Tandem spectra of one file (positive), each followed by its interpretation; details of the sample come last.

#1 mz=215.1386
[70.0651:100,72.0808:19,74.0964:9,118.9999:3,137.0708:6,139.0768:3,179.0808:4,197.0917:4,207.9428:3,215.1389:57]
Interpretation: Ion C10H19N2O3+, likely [M+H]+ of C10H18N2O3; structure open. Likely class: Carboxylic acids and derivatives. Estimated probability 0.90. tR 370 s.
Possible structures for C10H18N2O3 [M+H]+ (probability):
- H-Pro-Val-OH, CC(C)C(NC(=O)C1CCCN1)C(=O)O 0.19
- something else 0.81
Assigned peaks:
- 70.0651 = C4H8N+
- 72.0808 = C4H10N+
- 74.0964 = C4H12N+
- 137.0708 = C7H9N2O+ (loss of C3H10O2)
- 215.1389 = C10H19N2O3+ (precursor)

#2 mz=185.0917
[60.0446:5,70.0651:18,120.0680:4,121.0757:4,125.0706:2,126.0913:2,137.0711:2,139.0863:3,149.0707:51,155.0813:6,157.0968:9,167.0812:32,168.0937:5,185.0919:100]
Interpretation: Ion C8H13N2O3+, likely [M+H]+ of C8H12N2O3; structure open. Estimated probability 0.75. tR 389 s.
Possible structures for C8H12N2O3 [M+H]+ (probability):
- O=C1NC(CO)C(=O)N2CCCC12 0.32
- 3-[3-(hydroxymethyl)pyrazin-2-yl]propane-1,2-diol, OCc1nccnc1CC(O)CO 0.03
- something else 0.65
Assigned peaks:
- 60.0446 = C2H6NO+
- 70.0651 = C4H8N+
- 121.0757 = C7H9N2+ (loss of CH2O2 + H2O)
- 125.0706 = C6H9N2O+ (loss of C2H4O2)
- 137.0711 = C7H9N2O+ (loss of CH4O2)
- 139.0863 = C7H11N2O+ (loss of CH2O2)
- 149.0707 = C8H9N2O+ (loss of 2 H2O)
- 155.0813 = C7H11N2O2+ (loss of CH2O)
- 157.0968 = C7H13N2O2+ (loss of CO)
- 167.0812 = C8H11N2O2+ (loss of H2O)
- 185.0919 = C8H13N2O3+ (precursor)

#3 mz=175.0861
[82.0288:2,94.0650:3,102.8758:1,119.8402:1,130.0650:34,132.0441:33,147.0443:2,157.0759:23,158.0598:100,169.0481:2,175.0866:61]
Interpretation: Composition C10H11N2O+; not identified further. Possibly formed in the source. Estimated probability 1.00. tR 389 s.
Assigned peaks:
- 130.0650 = C9H8N+ (loss of CH3NO)
- 132.0441 = C8H6NO+ (loss of C2H5N)
- 157.0759 = C10H9N2+ (loss of H2O)
- 158.0598 = C10H8NO+ (loss of NH3)
- 175.0866 = C10H11N2O+ (precursor)

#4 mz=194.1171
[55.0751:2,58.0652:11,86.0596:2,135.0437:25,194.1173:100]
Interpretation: Ion C11H16NO2+, likely [M+H]+ of C11H15NO2; structure open. Estimated probability 0.91. tR 391 s.
Possible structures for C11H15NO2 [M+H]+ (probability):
- 1,3-Benzodioxolylbutanamine, CCC(N)Cc1ccc2c(c1)OCO2 0.30
- 3-[[ethyl(methyl)amino]methyl]benzoic acid, CCN(C)Cc1cccc(C(=O)O)c1 0.05
- something else 0.65
Assigned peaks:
- 58.0652 = C3H8N+
- 86.0596 = C4H8NO+
- 135.0437 = C8H7O2+ (loss of C3H9N)
- 194.1173 = C11H16NO2+ (precursor)

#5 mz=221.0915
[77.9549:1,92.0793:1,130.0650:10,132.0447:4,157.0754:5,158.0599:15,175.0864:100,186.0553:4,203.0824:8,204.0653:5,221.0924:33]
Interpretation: Ion C11H13N2O3+, likely [M+H]+ of C11H12N2O3; structure open. Likely class: Indoles and derivatives. Estimated probability 0.97. tR 393 s.
Possible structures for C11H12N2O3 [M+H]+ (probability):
- Oxindolylalanine, NC(CC1C(=O)Nc2ccccc21)C(=O)O 0.59
- O=C(O)C1CC2c3ccccc3NOC2N1 0.04
- 2-(3-amino-2-oxo-3,4-dihydro-1H-quinolin-4-yl)acetic acid, NC1C(=O)Nc2ccccc2C1CC(=O)O 0.04
- O=C(O)C1CC2(O)c3ccccc3NC2N1 0.03
- something else 0.30
Assigned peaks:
- 130.0650 = C9H8N+ (loss of C2H5NO3)
- 132.0447 = C8H6NO+ (loss of C3H7NO2)
- 157.0754 = C10H9N2+ (loss of CH2O2 + H2O)
- 158.0599 = C10H8NO+ (loss of CH5NO2)
- 175.0864 = C10H11N2O+ (loss of CH2O2)
- 204.0653 = C11H10NO3+ (loss of NH3)
- 221.0924 = C11H13N2O3+ (precursor)

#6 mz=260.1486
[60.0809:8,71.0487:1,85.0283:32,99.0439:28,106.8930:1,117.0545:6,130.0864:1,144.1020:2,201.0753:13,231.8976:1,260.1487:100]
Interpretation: CAR 5:1;O, C12H21NO5, [M+H]+; acylcarnitine by its class-specific fragments. tR 404 s.
Assigned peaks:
- 60.0809 = C3H10N+
- 85.0283 = C4H5O2+
- 99.0439 = C5H7O2+
- 117.0545 = C5H9O3+
- 144.1020 = C7H14NO2+
- 201.0753 = C9H13O5+ (loss of C3H9N)
- 260.1487 = C12H22NO5+ (precursor)

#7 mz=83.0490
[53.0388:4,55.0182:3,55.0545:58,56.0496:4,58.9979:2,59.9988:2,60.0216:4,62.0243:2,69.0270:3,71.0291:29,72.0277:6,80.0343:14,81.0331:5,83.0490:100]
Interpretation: Composition C5H7O+; not identified further. Estimated probability 0.99. tR 408 s.
Assigned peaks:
- 53.0388 = C4H5+ (loss of CH2O)
- 55.0182 = C3H3O+ (loss of C2H4)
- 55.0545 = C4H7+ (loss of CO)
- 83.0490 = C5H7O+ (precursor)

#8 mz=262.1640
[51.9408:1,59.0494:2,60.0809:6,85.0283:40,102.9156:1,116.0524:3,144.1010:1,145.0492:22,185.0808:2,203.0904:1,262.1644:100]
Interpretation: [M+H]+ of CAR 5:0;O, C12H23NO5 (rule-based lipid annotation). tR 412 s.
Assigned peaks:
- 59.0494 = C3H7O+
- 60.0809 = C3H10N+
- 85.0283 = C4H5O2+
- 145.0492 = C6H9O4+
- 185.0808 = C9H13O4+ (loss of C3H11NO)
- 262.1644 = C12H24NO5+ (precursor)

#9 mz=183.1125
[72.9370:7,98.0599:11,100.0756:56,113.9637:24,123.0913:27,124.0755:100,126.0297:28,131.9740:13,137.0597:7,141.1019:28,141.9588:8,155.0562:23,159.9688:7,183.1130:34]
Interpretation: Composition C9H15N2O2+; not identified further. Estimated probability 0.97. tR 419 s.
Possible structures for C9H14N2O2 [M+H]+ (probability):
- CC(=O)NCCCN1CC=CC1=O (in silico) 0.09
- CC#CC(=O)NCCCNC(C)=O (in silico) 0.04
- something else 0.87
Assigned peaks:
- 98.0599 = C5H8NO+ (loss of C4H7NO)
- 100.0756 = C5H10NO+ (loss of C4H5NO)
- 123.0913 = C7H11N2+ (loss of C2H4O2)
- 124.0755 = C7H10NO+ (loss of C2H5NO)
- 137.0597 = C8H9O2+ (loss of CH6N2)
- 141.1019 = C7H13N2O+ (loss of C2H2O)
- 183.1130 = C9H15N2O2+ (precursor)

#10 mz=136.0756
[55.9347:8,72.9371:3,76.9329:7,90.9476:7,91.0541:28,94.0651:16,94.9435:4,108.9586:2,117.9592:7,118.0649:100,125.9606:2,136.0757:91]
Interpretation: Composition C8H10NO+; not identified further. Possibly formed in the source. Estimated probability 1.00. tR 430 s.
Assigned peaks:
- 91.0541 = C7H7+ (loss of CH3NO)
- 94.0651 = C6H8N+ (loss of C2H2O)
- 118.0649 = C8H8N+ (loss of H2O)
- 136.0757 = C8H10NO+ (precursor)

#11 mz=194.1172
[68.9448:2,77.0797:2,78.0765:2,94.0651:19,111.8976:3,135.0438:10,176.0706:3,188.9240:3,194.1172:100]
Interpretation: Ion C11H16NO2+, likely [M+H]+ of C11H15NO2; structure open. Estimated probability 0.99. tR 446 s.
Possible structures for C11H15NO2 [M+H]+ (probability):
- 4-(Butylamino)benzoic acid, CCCCNc1ccc(C(=O)O)cc1 0.44
- something else 0.56
Assigned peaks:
- 94.0651 = C6H8N+
- 135.0438 = C8H7O2+ (loss of C3H9N)
- 194.1172 = C11H16NO2+ (precursor)

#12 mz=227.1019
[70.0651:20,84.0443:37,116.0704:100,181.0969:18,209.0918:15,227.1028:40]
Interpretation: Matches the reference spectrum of PyroGlu-Pro. Formula C10H14N2O4, ion [M+H]+, structure O=C1CCC(C(=O)N2CCCC2C(=O)O)N1. Belongs to Organic acids and derivatives / Carboxylic acids and derivatives. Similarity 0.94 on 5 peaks. tR 450 s.
Assigned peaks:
- 70.0651 = C4H8N+ pyrrolinium (proline/pyrrolidine immonium)
- 84.0443 = C4H6NO+ from *C1CCC(=O)N1
- 116.0704 = C5H10NO2+
- 181.0969 = C9H13N2O2+ (loss of CH2O2)
- 209.0918 = C10H13N2O3+ (loss of H2O)
- 227.1028 = C10H15N2O4+ (precursor)

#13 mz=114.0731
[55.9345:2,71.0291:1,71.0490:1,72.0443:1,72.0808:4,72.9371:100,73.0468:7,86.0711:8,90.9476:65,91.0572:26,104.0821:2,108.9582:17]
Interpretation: Unknown. tR 457 s.

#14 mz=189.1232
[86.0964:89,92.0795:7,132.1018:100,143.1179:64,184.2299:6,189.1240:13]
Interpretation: Ion C8H17N2O3+, likely [M+H]+ of C8H16N2O3; structure open. Estimated probability 0.97. tR 458 s.
Possible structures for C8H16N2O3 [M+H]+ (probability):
- Gly-Ile, CCC(C)C(NC(=O)CN)C(=O)O 0.15
- Gly-Leu, CC(C)CC(NC(=O)CN)C(=O)O 0.12
- something else 0.73
Assigned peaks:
- 86.0964 = C5H12N+
- 132.1018 = C6H14NO2+ (loss of C2H3NO)
- 143.1179 = C7H15N2O+ (loss of CH2O2)
- 189.1240 = C8H17N2O3+ (precursor)

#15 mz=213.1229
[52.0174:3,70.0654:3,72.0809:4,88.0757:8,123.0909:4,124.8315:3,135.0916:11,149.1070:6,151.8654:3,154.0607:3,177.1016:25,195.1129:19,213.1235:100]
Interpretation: Ion C10H17N2O3+, likely [M+H]+ of C10H16N2O3; structure open. Likely class: Diazines. Estimated probability 0.95. tR 466 s.
Possible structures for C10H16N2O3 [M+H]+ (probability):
- Cc1cnc(C)c(CC(O)C(O)CO)n1 (in silico) 0.08
- 4-(5,6-dimethylpyrazin-2-yl)butane-1,2,3-triol, Cc1ncc(CC(O)C(O)CO)nc1C 0.07
- Cc1cnc(CC(O)C(O)CO)c(C)n1 (in silico) 0.04
- something else 0.81
Assigned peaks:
- 52.0174 = C3H2N+
- 70.0654 = C4H8N+
- 72.0809 = C4H10N+
- 88.0757 = C4H10NO+
- 123.0909 = C7H11N2+ (loss of C3H6O3)
- 135.0916 = C8H11N2+ (loss of C2H6O3)
- 149.1070 = C9H13N2+ (loss of CH2O2 + H2O)
- 177.1016 = C10H13N2O+ (loss of 2 H2O)
- 195.1129 = C10H15N2O2+ (loss of H2O)
- 213.1235 = C10H17N2O3+ (precursor)

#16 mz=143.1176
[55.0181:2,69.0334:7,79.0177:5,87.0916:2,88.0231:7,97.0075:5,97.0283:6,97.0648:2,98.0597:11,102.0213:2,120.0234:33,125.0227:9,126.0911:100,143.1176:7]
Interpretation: Composition C7H15N2O+; not identified further. Estimated probability 1.00. tR 473 s.
Possible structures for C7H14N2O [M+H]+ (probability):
- N-(3-aminopropyl)-2-methylprop-2-enamide, C=C(C)C(=O)NCCCN 0.08
- N-(3-aminopropyl)cyclopropanecarboxamide, NCCCNC(=O)C1CC1 0.06
- something else 0.86
Assigned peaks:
- 69.0334 = C4H5O+ (loss of C3H10N2)
- 98.0597 = C5H8NO+ (loss of C2H7N)
- 126.0911 = C7H12NO+ (loss of NH3)
- 143.1176 = C7H15N2O+ (precursor)

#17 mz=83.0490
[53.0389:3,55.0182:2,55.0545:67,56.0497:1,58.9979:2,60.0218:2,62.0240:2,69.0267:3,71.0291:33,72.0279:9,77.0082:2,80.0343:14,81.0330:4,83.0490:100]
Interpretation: Composition C5H7O+; not identified further. Estimated probability 0.99. tR 485 s.
Assigned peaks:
- 53.0389 = C4H5+ (loss of CH2O)
- 55.0545 = C4H7+ (loss of CO)
- 83.0490 = C5H7O+ (precursor)

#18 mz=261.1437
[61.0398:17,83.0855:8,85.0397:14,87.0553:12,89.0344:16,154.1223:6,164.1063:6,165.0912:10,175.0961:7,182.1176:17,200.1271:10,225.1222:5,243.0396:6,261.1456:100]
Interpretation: Composition C11H21N2O5+; not identified further. Estimated probability 0.92. tR 496 s.
Assigned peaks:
- 83.0855 = C6H11+
- 85.0397 = C3H5N2O+
- 87.0553 = C3H7N2O+
- 89.0344 = C2H5N2O2+
- 154.1223 = C9H16NO+
- 164.1063 = C10H14NO+ (loss of CH7NO4)
- 165.0912 = C10H13O2+ (loss of CH8N2O3)
- 175.0961 = C8H15O4+ (loss of C3H6N2O)
- 182.1176 = C10H16NO2+ (loss of CH5NO3)
- 200.1271 = C10H18NO3+ (loss of CH3NO2)
- 225.1222 = C11H17N2O3+ (loss of 2 H2O)
- 261.1456 = C11H21N2O5+ (precursor)

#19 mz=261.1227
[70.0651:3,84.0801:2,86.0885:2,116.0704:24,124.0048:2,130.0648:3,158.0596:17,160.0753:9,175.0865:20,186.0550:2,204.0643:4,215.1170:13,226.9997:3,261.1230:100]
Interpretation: Ion C14H17N2O3+, likely [M+H]+ of C14H16N2O3; structure open. Estimated probability 0.86. tR 520 s.
Possible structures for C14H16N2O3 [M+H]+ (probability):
- CC1(C)NC(C(=O)O)CC12C(O)=Nc1ccccc12 (in silico) 0.13
- CCC1NC(C(=O)O)CC12C(=O)Nc1ccccc12 (in silico) 0.05
- something else 0.82
Assigned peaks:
- 70.0651 = C4H8N+
- 84.0801 = C5H10N+
- 116.0704 = C5H10NO2+
- 130.0648 = C9H8N+
- 158.0596 = C10H8NO+
- 160.0753 = C10H10NO+
- 175.0865 = C10H11N2O+ (loss of C4H6O2)
- 186.0550 = C11H8NO2+ (loss of C3H9NO)
- 215.1170 = C13H15N2O+ (loss of CH2O2)
- 261.1230 = C14H17N2O3+ (precursor)

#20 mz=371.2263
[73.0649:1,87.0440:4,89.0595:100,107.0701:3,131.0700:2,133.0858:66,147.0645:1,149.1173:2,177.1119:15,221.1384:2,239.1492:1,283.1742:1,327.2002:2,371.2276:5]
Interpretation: Octaethylene glycol, OCCOCCOCCOCCOCCOCCOCCOCCO; C16H34O9, [M+H]+. No standard was run. Likely class: Organooxygen compounds. Estimated probability 0.92. tR 543 s.
Possible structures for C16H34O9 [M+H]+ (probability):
- Octaethylene glycol, OCCOCCOCCOCCOCCOCCOCCOCCO 0.92
- something else 0.08
Assigned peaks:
- 87.0440 = C4H7O2+
- 89.0595 = C4H9O2+ from *CCOCCO
- 133.0858 = C6H13O3+ from *CCOCCOCCO
- 177.1119 = C8H17O4+ from *CCOCCOCCOCCO
- 371.2276 = C16H35O9+ (precursor)

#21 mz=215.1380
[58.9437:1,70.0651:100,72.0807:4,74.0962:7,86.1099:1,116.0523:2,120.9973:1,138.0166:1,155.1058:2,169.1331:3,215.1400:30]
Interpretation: Composition C10H19N2O3+; not identified further. Likely class: Carboxylic acids and derivatives. Possibly formed in the source. Estimated probability 1.00. tR 552 s.
Assigned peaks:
- 70.0651 = C4H8N+
- 72.0807 = C4H10N+
- 74.0962 = C4H12N+
- 215.1400 = C10H19N2O3+ (precursor)

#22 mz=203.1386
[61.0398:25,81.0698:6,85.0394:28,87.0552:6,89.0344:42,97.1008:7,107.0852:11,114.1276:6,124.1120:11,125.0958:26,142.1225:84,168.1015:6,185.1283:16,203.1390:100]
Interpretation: Ion C9H19N2O3+, likely [M+H]+ of C9H18N2O3; structure open. Estimated probability 0.88. tR 556 s.
Assigned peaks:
- 81.0698 = C6H9+
- 85.0394 = C3H5N2O+
- 87.0552 = C3H7N2O+
- 89.0344 = C2H5N2O2+
- 97.1008 = C7H13+
- 107.0852 = C8H11+ (loss of CH8N2O3)
- 114.1276 = C7H16N+ (loss of C2H3NO3)
- 124.1120 = C8H14N+ (loss of CH5NO3)
- 125.0958 = C8H13O+ (loss of CH6N2O2)
- 142.1225 = C8H16NO+ (loss of CH3NO2)
- 168.1015 = C9H14NO2+ (loss of H2O + NH3)
- 185.1283 = C9H17N2O2+ (loss of H2O)
- 203.1390 = C9H19N2O3+ (precursor)

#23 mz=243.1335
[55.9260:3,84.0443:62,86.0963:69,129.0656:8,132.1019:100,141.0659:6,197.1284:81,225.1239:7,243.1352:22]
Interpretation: Ion C11H19N2O4+, likely [M+H]+ of C11H18N2O4; structure open. Likely class: Carboxylic acids and derivatives. Estimated probability 0.83. tR 569 s.
Possible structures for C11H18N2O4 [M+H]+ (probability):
- 3-(5-butan-2-yl-3,6-dioxopiperazin-2-yl)propanoic acid, CCC(C)C1NC(=O)C(CCC(=O)O)NC1=O 0.06
- PyroglutamylIsoleucine, CCC(C)C(NC(=O)C1CCC(=O)N1)C(=O)O 0.06
- Pyroglutamylleucine, CC(C)CC(NC(=O)C1CCC(=O)N1)C(=O)O 0.05
- something else 0.83
Assigned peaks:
- 84.0443 = C4H6NO+
- 86.0963 = C5H12N+
- 129.0656 = C5H9N2O2+
- 132.1019 = C6H14NO2+
- 141.0659 = C6H9N2O2+
- 197.1284 = C10H17N2O2+ (loss of CH2O2)
- 225.1239 = C11H17N2O3+ (loss of H2O)
- 243.1352 = C11H19N2O4+ (precursor)

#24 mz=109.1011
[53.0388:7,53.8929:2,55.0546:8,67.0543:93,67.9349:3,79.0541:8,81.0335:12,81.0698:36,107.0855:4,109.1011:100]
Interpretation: Composition C8H13+; not identified further. Estimated probability 1.00. tR 613 s.
Assigned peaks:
- 53.0388 = C4H5+ (loss of C4H8)
- 55.0546 = C4H7+ (loss of C4H6)
- 67.0543 = C5H7+ (loss of C3H6)
- 79.0541 = C6H7+ (loss of C2H6)
- 81.0698 = C6H9+ (loss of C2H4)
- 109.1011 = C8H13+ (precursor)

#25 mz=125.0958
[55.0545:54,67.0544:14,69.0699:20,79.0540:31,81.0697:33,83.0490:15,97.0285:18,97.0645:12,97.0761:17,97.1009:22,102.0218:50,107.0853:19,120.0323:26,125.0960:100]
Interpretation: Composition C8H13O+; not identified further. Estimated probability 1.00. tR 616 s.
Assigned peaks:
- 55.0545 = C4H7+ (loss of C4H6O)
- 67.0544 = C5H7+ (loss of C3H6O)
- 69.0699 = C5H9+ (loss of C3H4O)
- 79.0540 = C6H7+ (loss of C2H6O)
- 81.0697 = C6H9+ (loss of C2H4O)
- 83.0490 = C5H7O+ (loss of C3H6)
- 97.0645 = C6H9O+ (loss of C2H4)
- 97.1009 = C7H13+ (loss of CO)
- 107.0853 = C8H11+ (loss of H2O)
- 125.0960 = C8H13O+ (precursor)

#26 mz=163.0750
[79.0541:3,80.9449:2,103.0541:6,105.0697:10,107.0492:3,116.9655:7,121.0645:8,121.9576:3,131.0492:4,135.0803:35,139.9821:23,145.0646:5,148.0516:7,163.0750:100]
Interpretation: Composition C10H11O2+; not identified further. Estimated probability 1.00. tR 618 s.
Assigned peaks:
- 79.0541 = C6H7+ (loss of C4H4O2)
- 103.0541 = C8H7+ (loss of C2H4O2)
- 105.0697 = C8H9+ (loss of C2H2O2)
- 107.0492 = C7H7O+ (loss of C3H4O)
- 121.0645 = C8H9O+ (loss of C2H2O)
- 131.0492 = C9H7O+ (loss of CH4O)
- 135.0803 = C9H11O+ (loss of CO)
- 145.0646 = C10H9O+ (loss of H2O)
- 148.0516 = C9H8O2+•
- 163.0750 = C10H11O2+ (precursor)

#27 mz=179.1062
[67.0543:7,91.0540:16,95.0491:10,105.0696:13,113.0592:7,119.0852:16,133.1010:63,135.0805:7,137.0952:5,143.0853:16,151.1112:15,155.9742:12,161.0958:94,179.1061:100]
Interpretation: Ion C11H15O2+, likely [M+H]+ of C11H14O2; structure open. Estimated probability 0.71. tR 645 s.
Assigned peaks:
- 67.0543 = C5H7+
- 91.0540 = C7H7+ (loss of C4H8O2)
- 95.0491 = C6H7O+ (loss of C5H8O)
- 105.0696 = C8H9+ (loss of C3H6O2)
- 113.0592 = C6H9O2+ (loss of C5H6)
- 119.0852 = C9H11+ (loss of C2H4O2)
- 133.1010 = C10H13+ (loss of CH2O2)
- 135.0805 = C9H11O+ (loss of C2H4O)
- 137.0952 = C9H13O+ (loss of C2H2O)
- 143.0853 = C11H11+ (loss of 2 H2O)
- 151.1112 = C10H15O+ (loss of CO)
- 161.0958 = C11H13O+ (loss of H2O)
- 179.1061 = C11H15O2+ (precursor)

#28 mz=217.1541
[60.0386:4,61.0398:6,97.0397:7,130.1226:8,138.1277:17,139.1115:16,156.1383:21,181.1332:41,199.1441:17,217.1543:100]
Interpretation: Ion C10H21N2O3+, likely [M+H]+ of C10H20N2O3; structure open. Estimated probability 0.89. tR 653 s.
Assigned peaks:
- 97.0397 = C4H5N2O+
- 130.1226 = C7H16NO+ (loss of C3H5NO2)
- 138.1277 = C9H16N+ (loss of CH5NO3)
- 139.1115 = C9H15O+ (loss of CH6N2O2)
- 156.1383 = C9H18NO+ (loss of CH3NO2)
- 181.1332 = C10H17N2O+ (loss of 2 H2O)
- 199.1441 = C10H19N2O2+ (loss of H2O)
- 217.1543 = C10H21N2O3+ (precursor)

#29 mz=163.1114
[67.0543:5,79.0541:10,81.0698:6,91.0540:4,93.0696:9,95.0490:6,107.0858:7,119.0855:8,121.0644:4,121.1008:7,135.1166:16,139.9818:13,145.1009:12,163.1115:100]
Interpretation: Composition C11H15O+; not identified further. Estimated probability 1.00. tR 660 s.
Assigned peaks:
- 67.0543 = C5H7+ (loss of C6H8O)
- 79.0541 = C6H7+ (loss of C5H8O)
- 81.0698 = C6H9+ (loss of C5H6O)
- 91.0540 = C7H7+ (loss of C4H8O)
- 93.0696 = C7H9+ (loss of C4H6O)
- 95.0490 = C6H7O+ (loss of C5H8)
- 107.0858 = C8H11+ (loss of C3H4O)
- 119.0855 = C9H11+ (loss of C2H4O)
- 121.0644 = C8H9O+ (loss of C3H6)
- 121.1008 = C9H13+ (loss of C2H2O)
- 135.1166 = C10H15+ (loss of CO)
- 145.1009 = C11H13+ (loss of H2O)
- 163.1115 = C11H15O+ (precursor)

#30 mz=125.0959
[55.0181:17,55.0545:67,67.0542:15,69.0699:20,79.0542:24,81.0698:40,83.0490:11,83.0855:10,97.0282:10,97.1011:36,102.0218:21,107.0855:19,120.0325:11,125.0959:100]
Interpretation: Composition C8H13O+; not identified further. Estimated probability 1.00. tR 670 s.
Assigned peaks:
- 55.0181 = C3H3O+ (loss of C5H10)
- 55.0545 = C4H7+ (loss of C4H6O)
- 67.0542 = C5H7+ (loss of C3H6O)
- 69.0699 = C5H9+ (loss of C3H4O)
- 79.0542 = C6H7+ (loss of C2H6O)
- 81.0698 = C6H9+ (loss of C2H4O)
- 83.0490 = C5H7O+ (loss of C3H6)
- 83.0855 = C6H11+ (loss of C2H2O)
- 97.1011 = C7H13+ (loss of CO)
- 107.0855 = C8H11+ (loss of H2O)
- 125.0959 = C8H13O+ (precursor)

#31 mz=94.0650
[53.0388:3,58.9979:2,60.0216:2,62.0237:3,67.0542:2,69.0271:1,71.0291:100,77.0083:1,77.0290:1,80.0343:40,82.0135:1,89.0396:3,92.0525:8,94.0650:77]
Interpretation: Unassigned. tR 685 s.

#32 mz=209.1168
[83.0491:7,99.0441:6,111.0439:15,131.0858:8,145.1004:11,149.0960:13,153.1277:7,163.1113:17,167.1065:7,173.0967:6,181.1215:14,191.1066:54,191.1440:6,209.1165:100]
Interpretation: Composition C12H17O3+; not identified further. Estimated probability 1.00. tR 693 s.
Assigned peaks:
- 83.0491 = C5H7O+
- 99.0441 = C5H7O2+
- 111.0439 = C6H7O2+ (loss of C6H10O)
- 131.0858 = C10H11+ (loss of C2H6O3)
- 145.1004 = C11H13+ (loss of CH2O2 + H2O)
- 149.0960 = C10H13O+ (loss of C2H4O2)
- 153.1277 = C10H17O+ (loss of C2O2)
- 163.1113 = C11H15O+ (loss of CH2O2)
- 167.1065 = C10H15O2+ (loss of C2H2O)
- 173.0967 = C12H13O+ (loss of 2 H2O)
- 181.1215 = C11H17O2+ (loss of CO)
- 191.1066 = C12H15O2+ (loss of H2O)
- 209.1165 = C12H17O3+ (precursor)

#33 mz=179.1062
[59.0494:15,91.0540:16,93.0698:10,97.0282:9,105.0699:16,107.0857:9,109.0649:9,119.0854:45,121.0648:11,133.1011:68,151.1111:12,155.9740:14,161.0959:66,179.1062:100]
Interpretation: Composition C11H15O2+; not identified further. Estimated probability 1.00. tR 717 s.
Assigned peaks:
- 59.0494 = C3H7O+
- 91.0540 = C7H7+ (loss of C4H8O2)
- 93.0698 = C7H9+ (loss of C4H6O2)
- 97.0282 = C5H5O2+ (loss of C6H10)
- 105.0699 = C8H9+ (loss of C3H6O2)
- 107.0857 = C8H11+ (loss of C3H4O2)
- 109.0649 = C7H9O+ (loss of C4H6O)
- 119.0854 = C9H11+ (loss of C2H4O2)
- 121.0648 = C8H9O+ (loss of C3H6O)
- 133.1011 = C10H13+ (loss of CH2O2)
- 151.1111 = C10H15O+ (loss of CO)
- 161.0959 = C11H13O+ (loss of H2O)
- 179.1062 = C11H15O2+ (precursor)

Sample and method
Sample origin: Homo sapiens
Method: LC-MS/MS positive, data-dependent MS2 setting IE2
Material: breast milk
Title: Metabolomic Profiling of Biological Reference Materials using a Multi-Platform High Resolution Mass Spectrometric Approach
Tags: Metabolomics, Biofluid
MassIVE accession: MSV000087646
